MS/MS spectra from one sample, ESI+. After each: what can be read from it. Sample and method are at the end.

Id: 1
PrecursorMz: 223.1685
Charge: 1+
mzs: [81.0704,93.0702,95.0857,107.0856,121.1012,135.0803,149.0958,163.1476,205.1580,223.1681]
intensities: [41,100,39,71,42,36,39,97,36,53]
label: ["C6H9+","C7H9+","C7H11+","C8H11+","C9H13+","C9H11O+ (loss of C5H12O)","C10H13O+ (loss of C4H10O)","C12H19+ (loss of C2H4O2)","C14H21O+ (loss of H2O)",null]
Composition C14H23O2+; not identified further. Elutes at 222 s.

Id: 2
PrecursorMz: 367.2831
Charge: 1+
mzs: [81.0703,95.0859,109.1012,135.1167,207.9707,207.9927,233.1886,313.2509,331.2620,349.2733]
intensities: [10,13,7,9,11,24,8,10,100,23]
label: ["C6H9+","C7H11+","C8H13+","C10H15+",null,null,null,null,"C22H35O2+ (loss of 2 H2O)","C22H37O3+ (loss of H2O)"]
Composition C22H39O4+; not identified further. Elutes at 225 s.
Possible structures (probability): 0.07 CC(O)C1(O)CCC2C3CCC4(C)CC(O)CCC4(C)C3C(O)CC21C as [M+H]+; 0.04 17,20-dimethyl Prostaglandin F1-alpha, CCCCC(C)CC(O)C=CC1C(O)CC(O)C1CCCCCCC(=O)O as [M+H-H2O]+; 0.89 other

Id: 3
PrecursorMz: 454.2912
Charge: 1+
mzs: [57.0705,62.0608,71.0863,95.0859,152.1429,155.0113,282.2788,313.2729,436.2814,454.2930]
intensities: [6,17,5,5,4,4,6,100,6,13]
label: ["C4H9+","C2H8NO+","C5H11+","C7H11+","C10H18N+",null,"C18H36NO+","C19H37O3+","C21H43NO6P+ (loss of H2O)","C21H45NO7P+ (precursor)"]
[M+H]+ of LPE 16:0, C21H44NO7P (rule-based lipid annotation). Elutes at 206 s.

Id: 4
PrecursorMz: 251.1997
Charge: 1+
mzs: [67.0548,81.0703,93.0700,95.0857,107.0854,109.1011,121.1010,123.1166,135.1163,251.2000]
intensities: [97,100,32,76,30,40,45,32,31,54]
label: ["C5H7+","C6H9+","C7H9+","C7H11+","C8H11+","C8H13+","C9H13+","C9H15+","C10H15+","C16H27O2+ (precursor)"]
Composition C16H27O2+; not identified further. Elutes at 228 s.

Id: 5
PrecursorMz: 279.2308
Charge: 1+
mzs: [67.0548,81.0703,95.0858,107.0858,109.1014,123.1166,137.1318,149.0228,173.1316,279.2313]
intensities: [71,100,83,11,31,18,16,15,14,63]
label: ["C5H7+","C6H9+","C7H11+","C8H11+","C8H13+","C9H15+","C10H17+",null,null,"C18H31O2+ (precursor)"]
Composition C18H31O2+; not identified further. Class: Fatty Acyls. Elutes at 222 s.

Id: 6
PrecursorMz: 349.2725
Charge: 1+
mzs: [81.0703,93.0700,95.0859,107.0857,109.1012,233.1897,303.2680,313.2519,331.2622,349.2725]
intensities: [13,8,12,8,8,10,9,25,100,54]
label: ["C6H9+","C7H9+","C7H11+","C8H11+","C8H13+",null,"C21H35O+ (loss of CH2O2)","C22H33O+ (loss of 2 H2O)","C22H35O2+ (loss of H2O)","C22H37O3+ (precursor)"]
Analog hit: FA 18:2;O3 | [M+H-2H2O]+ | delta +56.0626 | +C4H8. Ion formula C22H37O3+. Suggests C4H8 more (longer chain). Treat the relationship as a lead only. May be an in-source fragment of scan 2. Elutes at 225 s.

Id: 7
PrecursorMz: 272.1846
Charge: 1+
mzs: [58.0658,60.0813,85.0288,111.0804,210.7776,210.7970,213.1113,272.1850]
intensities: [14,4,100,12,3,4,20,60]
label: ["C3H8N+",null,"C4H5O2+","C7H11O+",null,null,"C11H17O4+ (loss of C3H9N)","C14H26NO4+ (precursor)"]
Fragments are those of a acylcarnitine. Mass fits CAR 7:1, C14H25NO4, as [M+H]+. The chain is known only by its carbons and double bonds. Elutes at 215 s.

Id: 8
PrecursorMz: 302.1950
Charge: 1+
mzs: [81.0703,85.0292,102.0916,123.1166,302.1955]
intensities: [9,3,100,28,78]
label: ["C6H9+",null,"C5H12NO+","C9H15+","C15H28NO5+ (precursor)"]
Ion C15H28NO5+, likely [M+H]+ of C15H27NO5; structure open. Elutes at 206 s.
Possible structures for C15H27NO5 [M+H]+ (probability): 0.59 CC1(C)CC(OC(=O)CCC(=O)O)CC(C)(C)N1CCO; 0.05 CC1(C)CC(O)CC(C)(C)N1CCOC(=O)CCC(=O)O; 0.04 CCON1C(C)(C)CC(OC(=O)CCC(=O)O)CC1(C)C; 0.03 CC(O)N1C(C)(C)CC(OC(=O)CCC(=O)O)CC1(C)C; 0.29 other

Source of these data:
Species: Homo sapiens
Mass spectrometer: Q-Exactive HF
Time: before training
Treatment: before mindfulness training (control)
Study: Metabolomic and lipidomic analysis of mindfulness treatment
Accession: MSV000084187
